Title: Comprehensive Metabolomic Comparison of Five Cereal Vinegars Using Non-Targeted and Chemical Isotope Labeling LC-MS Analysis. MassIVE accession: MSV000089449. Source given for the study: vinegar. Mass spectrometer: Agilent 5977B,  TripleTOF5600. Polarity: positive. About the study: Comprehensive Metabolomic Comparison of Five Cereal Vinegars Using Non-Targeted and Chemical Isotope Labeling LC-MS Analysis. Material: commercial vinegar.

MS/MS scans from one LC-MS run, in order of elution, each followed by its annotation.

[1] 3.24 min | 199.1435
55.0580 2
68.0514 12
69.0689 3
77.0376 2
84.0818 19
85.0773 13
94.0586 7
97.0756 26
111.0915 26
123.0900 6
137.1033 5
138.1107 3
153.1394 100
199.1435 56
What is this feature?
Likely formula C10H18N2O2 ([M+H]+, ion C10H19N2O2+). (p = 0.98).
Chance of each structure for C10H18N2O2 [M+H]+: 0.37 2-(3-cyanopropylamino)-4-methylpentanoic acid, CC(C)CC(NCCCC#N)C(=O)O; 0.23 2-(3,4-dihydro-2H-pyrrol-5-ylamino)-4-methylpentanoic acid, CC(C)CC(NC1=NCCC1)C(=O)O; 0.40 other
Peak assignments: 84.0818 C5H10N+; 97.0756 C5H9N2+; 111.0915 C6H11N2+ (C4H8O2 lost); 153.1394 C9H17N2+ (CH2O2 lost); 199.1435 C10H19N2O2+ precursor

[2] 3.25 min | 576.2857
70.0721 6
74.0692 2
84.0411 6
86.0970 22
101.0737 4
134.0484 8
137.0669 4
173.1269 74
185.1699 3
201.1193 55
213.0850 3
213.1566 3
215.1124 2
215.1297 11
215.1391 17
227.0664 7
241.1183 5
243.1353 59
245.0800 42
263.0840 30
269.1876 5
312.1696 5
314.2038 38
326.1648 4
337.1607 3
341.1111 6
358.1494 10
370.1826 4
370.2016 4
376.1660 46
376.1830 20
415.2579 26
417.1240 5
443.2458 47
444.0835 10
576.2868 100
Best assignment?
Likely formula C24H41N5O11 ([M+H]+, ion C24H42N5O11+). (p = 0.94).
Peak assignments: 86.0970 C5H12N+; 134.0484 C7H6N2O+•; 215.1297 C12H15N4+; 215.1391 C10H19N2O3+; 227.0664 C9H11N2O5+; 241.1183 C11H17N2O4+; 243.1353 C11H19N2O4+; 263.0840 C4H15N4O9+; 269.1876 C14H25N2O3+; 312.1696 C18H22N3O2+; 314.2038 C10H28N5O6+; 358.1494 C16H24NO8+; 370.1826 C13H28N3O9+; 370.2016 C22H28NO4+; 376.1660 C10H26N5O10+; 415.2579 C19H35N4O6+; 417.1240 C15H21N4O10+; 576.2868 C24H42N5O11+ precursor

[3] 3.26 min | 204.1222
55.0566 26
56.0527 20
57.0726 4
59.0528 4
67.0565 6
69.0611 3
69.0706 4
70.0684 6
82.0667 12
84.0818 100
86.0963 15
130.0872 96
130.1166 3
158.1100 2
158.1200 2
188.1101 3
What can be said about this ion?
The ion is C9H18NO4+. (p = 0.99).
Peak assignments: 69.0706 C5H9+; 84.0818 C5H10N+; 86.0963 C5H12N+; 130.0872 C6H12NO2+ (C3H6O2 lost)

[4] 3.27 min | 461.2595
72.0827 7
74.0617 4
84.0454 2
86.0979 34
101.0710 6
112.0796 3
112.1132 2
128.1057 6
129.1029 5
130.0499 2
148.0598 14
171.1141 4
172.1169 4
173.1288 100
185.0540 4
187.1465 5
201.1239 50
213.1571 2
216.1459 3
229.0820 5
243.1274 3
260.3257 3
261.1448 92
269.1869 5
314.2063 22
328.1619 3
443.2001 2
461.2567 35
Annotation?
Likely formula C20H36N4O8 ([M+H]+, ion C20H37N4O8+). (p = 0.98).
Peak assignments: 101.0710 C4H9N2O+; 129.1029 C6H13N2O+; 148.0598 C5H10NO4+; 173.1288 C8H17N2O2+; 201.1239 C9H17N2O3+; 229.0820 C9H13N2O5+; 261.1448 C11H21N2O5+; 269.1869 C14H25N2O3+; 314.2063 C15H28N3O4+; 461.2567 C20H37N4O8+ precursor

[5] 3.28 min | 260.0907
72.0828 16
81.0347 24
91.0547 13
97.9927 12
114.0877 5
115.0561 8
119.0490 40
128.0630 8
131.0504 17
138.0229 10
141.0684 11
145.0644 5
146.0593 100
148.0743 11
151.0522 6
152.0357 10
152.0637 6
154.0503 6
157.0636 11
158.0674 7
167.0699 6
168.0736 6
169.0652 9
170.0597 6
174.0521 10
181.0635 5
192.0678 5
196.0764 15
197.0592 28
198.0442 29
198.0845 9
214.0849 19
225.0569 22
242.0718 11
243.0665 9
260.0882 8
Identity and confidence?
Likely formula C14H13NO4 ([M+H]+, ion C14H14NO4+). (p = 0.96).
Peak assignments: 81.0347 C5H5O+; 91.0547 C7H7+; 119.0490 C8H7O+; 131.0504 C9H7O+; 145.0644 C10H9O+; 146.0593 C9H8NO+; 154.0503 C7H8NO3+; 167.0699 C9H11O3+ (C5H3NO lost); 169.0652 C12H9O+ (C2H5NO3 lost); 170.0597 C11H8NO+ (C3H6O3 lost); 196.0764 C13H10NO+ (CH2O2 + H2O lost); 197.0592 C13H9O2+ (CH5NO2 lost); 243.0665 C14H11O4+ (NH3 lost)

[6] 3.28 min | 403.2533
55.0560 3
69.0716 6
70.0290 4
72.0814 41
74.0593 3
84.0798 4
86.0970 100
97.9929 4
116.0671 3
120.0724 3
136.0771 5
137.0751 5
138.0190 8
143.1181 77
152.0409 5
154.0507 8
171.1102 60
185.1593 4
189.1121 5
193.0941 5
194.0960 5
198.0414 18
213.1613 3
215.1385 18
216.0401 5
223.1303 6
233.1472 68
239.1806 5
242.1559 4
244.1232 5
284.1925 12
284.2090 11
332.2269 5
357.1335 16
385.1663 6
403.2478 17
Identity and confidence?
Likely formula C18H34N4O6 ([M+H]+, ion C18H35N4O6+). (p = 0.94).
Peak assignments: 70.0290 C3H4NO+; 72.0814 C4H10N+; 86.0970 C5H12N+; 138.0190 C6H4NO3+; 143.1181 C7H15N2O+; 154.0507 C7H8NO3+; 189.1121 C9H17O4+; 193.0941 C5H13N4O4+; 194.0960 C14H12N+; 198.0414 C8H8NO5+; 215.1385 C10H19N2O3+; 223.1303 C8H19N2O5+; 242.1559 C16H20NO+

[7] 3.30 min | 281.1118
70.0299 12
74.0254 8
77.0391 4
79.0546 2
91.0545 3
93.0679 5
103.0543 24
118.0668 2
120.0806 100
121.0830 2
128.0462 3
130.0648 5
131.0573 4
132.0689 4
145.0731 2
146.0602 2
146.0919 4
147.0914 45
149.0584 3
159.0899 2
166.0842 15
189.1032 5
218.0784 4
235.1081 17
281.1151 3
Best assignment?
Likely formula C13H16N2O5 ([M+H]+, ion C13H17N2O5+). (p = 0.91).
Chance of each structure for C13H16N2O5 [M+H]+: 0.54 beta-aspartyl-phenylalanine, NC(CC(=O)NC(Cc1ccccc1)C(=O)O)C(=O)O; 0.06 Asp-Phe, NC(CC(=O)O)C(=O)NC(Cc1ccccc1)C(=O)O; 0.40 other
Peak assignments: 70.0299 C3H4NO+; 77.0391 C6H5+; 103.0543 C8H7+; 120.0806 C8H10N+; 130.0648 C9H8N+; 147.0914 C9H11N2+; 189.1032 C11H13N2O+ (C2H4O4 lost); 235.1081 C12H15N2O3+ (CH2O2 lost); 281.1151 C13H17N2O5+ precursor

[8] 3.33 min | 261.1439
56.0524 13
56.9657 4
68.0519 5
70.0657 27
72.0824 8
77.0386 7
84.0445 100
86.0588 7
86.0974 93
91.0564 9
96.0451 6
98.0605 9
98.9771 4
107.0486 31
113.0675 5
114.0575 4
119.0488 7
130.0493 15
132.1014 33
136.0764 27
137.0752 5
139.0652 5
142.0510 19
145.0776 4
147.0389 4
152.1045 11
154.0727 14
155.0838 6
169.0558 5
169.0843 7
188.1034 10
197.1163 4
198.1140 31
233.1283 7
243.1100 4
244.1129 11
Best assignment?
Tentative: gamma-Glutamylleucine (C11H20N2O5, [M+H]+), CC(C)CC(NC(=O)CCC(N)C(=O)O)C(=O)O, or a close isomer. Possibly an in-source product of 4.
Peak assignments: 84.0445 C4H6NO+; 86.0974 C5H12N+; 130.0493 C5H8NO3+; 132.1014 C6H14NO2+; 142.0510 C6H8NO3+; 198.1140 C10H16NO3+ (CH5NO2 lost)

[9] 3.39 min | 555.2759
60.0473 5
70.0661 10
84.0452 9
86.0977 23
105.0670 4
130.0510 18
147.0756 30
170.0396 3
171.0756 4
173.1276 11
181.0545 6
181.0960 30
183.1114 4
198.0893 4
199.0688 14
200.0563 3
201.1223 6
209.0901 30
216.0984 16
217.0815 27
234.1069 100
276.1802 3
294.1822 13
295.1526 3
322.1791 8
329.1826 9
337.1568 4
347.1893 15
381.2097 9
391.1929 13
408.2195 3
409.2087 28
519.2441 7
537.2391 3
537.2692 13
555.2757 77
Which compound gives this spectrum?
Likely formula C24H38N6O9 ([M+H]+, ion C24H39N6O9+). (p = 0.98).
Peak assignments: 70.0661 C4H8N+; 84.0452 C4H6NO+; 130.0510 C5H8NO3+; 216.0984 C8H14N3O4+; 217.0815 C8H13N2O5+; 294.1822 C15H24N3O3+; 322.1791 C21H24NO2+; 381.2097 C13H29N6O7+; 391.1929 C14H27N6O7+; 409.2087 C19H29N4O6+; 537.2692 C24H37N6O8+ (H2O lost); 555.2757 C24H39N6O9+ precursor

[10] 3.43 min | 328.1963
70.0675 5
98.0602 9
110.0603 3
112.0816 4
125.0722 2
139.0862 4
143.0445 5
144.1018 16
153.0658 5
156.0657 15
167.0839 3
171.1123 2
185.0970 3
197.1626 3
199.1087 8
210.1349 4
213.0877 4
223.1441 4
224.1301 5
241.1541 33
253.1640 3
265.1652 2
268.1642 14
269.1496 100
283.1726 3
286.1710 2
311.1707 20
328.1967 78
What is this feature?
Likely formula C14H25N5O4 ([M+H]+, ion C14H26N5O4+). (p = 0.99).
Peak assignments: 98.0602 C5H8NO+; 139.0862 C7H11N2O+; 143.0445 C5H7N2O3+; 144.1018 C7H14NO2+; 153.0658 C7H9N2O2+; 156.0657 C7H10NO3+; 199.1087 C9H15N2O3+; 210.1349 C9H16N5O+; 213.0877 C9H13N2O4+; 241.1541 C12H21N2O3+ (C2H5N3O lost); 269.1496 C13H21N2O4+ (CH5N3 lost); 311.1707 C14H23N4O4+ (NH3 lost); 328.1967 C14H26N5O4+ precursor

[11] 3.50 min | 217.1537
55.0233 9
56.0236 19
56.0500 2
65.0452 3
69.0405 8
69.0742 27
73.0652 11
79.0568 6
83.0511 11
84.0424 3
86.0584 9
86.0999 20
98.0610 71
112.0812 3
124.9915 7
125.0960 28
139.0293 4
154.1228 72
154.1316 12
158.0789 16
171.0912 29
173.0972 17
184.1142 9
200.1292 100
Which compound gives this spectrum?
The ion is C10H21N2O3+. (p = 0.93).
Peak assignments: 73.0652 C4H9O+; 98.0610 C5H8NO+; 125.0960 C8H13O+ (C2H8N2O2 lost); 154.1228 C9H16NO+ (CH5NO2 lost); 200.1292 C10H18NO3+ (NH3 lost)

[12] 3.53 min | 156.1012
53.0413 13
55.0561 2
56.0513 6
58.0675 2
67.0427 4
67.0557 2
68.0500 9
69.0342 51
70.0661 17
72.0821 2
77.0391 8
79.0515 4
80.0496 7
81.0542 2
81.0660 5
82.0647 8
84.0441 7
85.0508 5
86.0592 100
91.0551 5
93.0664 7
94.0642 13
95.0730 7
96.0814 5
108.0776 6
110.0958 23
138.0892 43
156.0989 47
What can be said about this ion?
Likely formula C8H13NO2 ([M+H]+, ion C8H14NO2+). (p = 0.97).
Peak assignments: 68.0500 C4H6N+ (C4H8O2 lost); 69.0342 C4H5O+ (C4H9NO lost); 70.0661 C4H8N+ (C4H6O2 lost); 77.0391 C6H5+ (C2H9NO2 lost); 80.0496 C5H6N+ (C3H8O2 lost); 82.0647 C5H8N+ (C3H6O2 lost); 84.0441 C4H6NO+ (C4H8O lost); 86.0592 C4H8NO+ (C4H6O lost); 91.0551 C7H7+ (CH7NO2 lost); 96.0814 C6H10N+ (C2H4O2 lost); 110.0958 C7H12N+ (CH2O2 lost)

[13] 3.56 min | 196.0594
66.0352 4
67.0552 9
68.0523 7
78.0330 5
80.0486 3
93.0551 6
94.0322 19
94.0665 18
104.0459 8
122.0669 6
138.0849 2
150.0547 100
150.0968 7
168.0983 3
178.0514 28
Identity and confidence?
Likely formula C9H9NO4 ([M+H]+, ion C9H10NO4+). (p = 0.98).
Peak assignments: 67.0552 C5H7+; 78.0330 C5H4N+; 150.0547 C8H8NO2+ (CH2O2 lost); 178.0514 C9H8NO3+ (H2O lost)

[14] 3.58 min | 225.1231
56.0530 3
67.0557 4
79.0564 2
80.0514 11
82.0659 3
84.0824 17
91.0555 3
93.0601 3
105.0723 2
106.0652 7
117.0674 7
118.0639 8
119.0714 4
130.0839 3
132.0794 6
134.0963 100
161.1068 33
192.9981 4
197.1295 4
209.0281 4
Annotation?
The ion is C11H17N2O3+. Another ion of the same compound would help confirm this. (p = 0.92).
Peak assignments: 106.0652 C7H8N+; 119.0714 C5H11O3+; 134.0963 C9H12N+ (C2H5NO3 lost); 161.1068 C10H13N2+ (CH2O2 + H2O lost); 197.1295 C10H17N2O2+ (CO lost)

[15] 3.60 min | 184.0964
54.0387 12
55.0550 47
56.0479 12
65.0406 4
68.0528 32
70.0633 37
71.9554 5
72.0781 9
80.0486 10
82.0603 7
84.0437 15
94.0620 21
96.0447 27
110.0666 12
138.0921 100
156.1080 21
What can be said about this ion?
Likely formula C9H13NO3 ([M+H]+, ion C9H14NO3+). (p = 0.98).
Peak assignments: 55.0550 C4H7+; 80.0486 C5H6N+; 84.0437 C4H6NO+; 96.0447 C5H6NO+ (C4H8O2 lost); 138.0921 C8H12NO+ (CH2O2 lost)

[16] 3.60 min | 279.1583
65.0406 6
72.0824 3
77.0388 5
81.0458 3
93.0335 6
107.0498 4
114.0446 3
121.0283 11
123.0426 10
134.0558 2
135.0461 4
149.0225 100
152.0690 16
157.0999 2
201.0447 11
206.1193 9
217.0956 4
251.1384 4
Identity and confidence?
Likely formula C16H22O4 ([M+H]+, ion C16H23O4+). (p = 0.96).
Chance of each structure for C16H22O4 [M+H]+: 0.30 Octyl hydrogen phthalate, CCCCCCCCOC(=O)c1ccccc1C(=O)O; 0.09 2-(2-methylheptoxycarbonyl)benzoic acid, CCCCCC(C)COC(=O)c1ccccc1C(=O)O; 0.06 Dibutyl phthalate, CCCCOC(=O)c1ccccc1C(=O)OCCCC; 0.04 Isooctyl hydrogen phthalate, CC(C)CCCCCOC(=O)c1ccccc1C(=O)O; 0.03 Butyl isobutyl phthalate, CCCCOC(=O)c1ccccc1C(=O)OCC(C)C; 0.48 other
Peak assignments: 77.0388 C6H5+; 93.0335 C6H5O+; 107.0498 C7H7O+; 121.0283 C7H5O2+; 149.0225 C8H5O3+

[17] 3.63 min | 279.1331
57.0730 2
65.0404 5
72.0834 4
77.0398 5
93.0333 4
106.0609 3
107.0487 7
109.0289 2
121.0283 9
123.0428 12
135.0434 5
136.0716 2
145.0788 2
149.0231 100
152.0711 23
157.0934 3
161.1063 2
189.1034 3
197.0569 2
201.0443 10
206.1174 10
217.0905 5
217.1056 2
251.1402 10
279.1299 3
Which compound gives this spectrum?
Likely formula C14H18N2O4 ([M+H]+, ion C14H19N2O4+). Class: Carboxylic acids and derivatives. (p = 0.95).
Chance of each structure for C14H18N2O4 [M+H]+: 0.14 CC(C)C1NC(=O)C(Cc2ccc(O)c(O)c2)NC1=O (in silico); 0.86 other
Peak assignments: 77.0398 C6H5+; 93.0333 C6H5O+; 107.0487 C7H7O+; 121.0283 C7H5O2+; 135.0434 C8H7O2+; 149.0231 C8H5O3+; 152.0711 C8H10NO2+; 206.1174 C12H16NO2+ (C2H3NO2 lost); 251.1402 C13H19N2O3+ (CO lost)

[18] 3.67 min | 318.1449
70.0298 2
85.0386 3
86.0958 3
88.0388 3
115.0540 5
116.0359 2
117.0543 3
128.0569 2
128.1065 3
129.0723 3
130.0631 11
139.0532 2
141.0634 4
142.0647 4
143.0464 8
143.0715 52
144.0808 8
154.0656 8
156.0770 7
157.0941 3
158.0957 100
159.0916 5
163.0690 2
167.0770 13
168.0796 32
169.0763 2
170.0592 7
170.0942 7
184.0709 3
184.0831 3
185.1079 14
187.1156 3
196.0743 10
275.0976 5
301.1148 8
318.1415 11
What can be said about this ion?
Likely formula C16H19N3O4 ([M+H]+, ion C16H20N3O4+). (p = 0.96).
Chance of each structure for C16H19N3O4 [M+H]+: 0.19 CC1NC(C(=O)NC(CO)C(=O)O)Cc2c1[nH]c1ccccc21 (in silico); 0.81 other
Peak assignments: 115.0540 C9H7+; 142.0647 C10H8N+; 143.0464 C5H7N2O3+; 143.0715 C7H11O3+; 144.0808 C10H10N+; 154.0656 C11H8N+; 156.0770 C6H10N3O2+; 158.0957 C11H12N+; 159.0916 C10H11N2+; 170.0592 C11H8NO+; 185.1079 C12H13N2+; 196.0743 C10H12O4+•
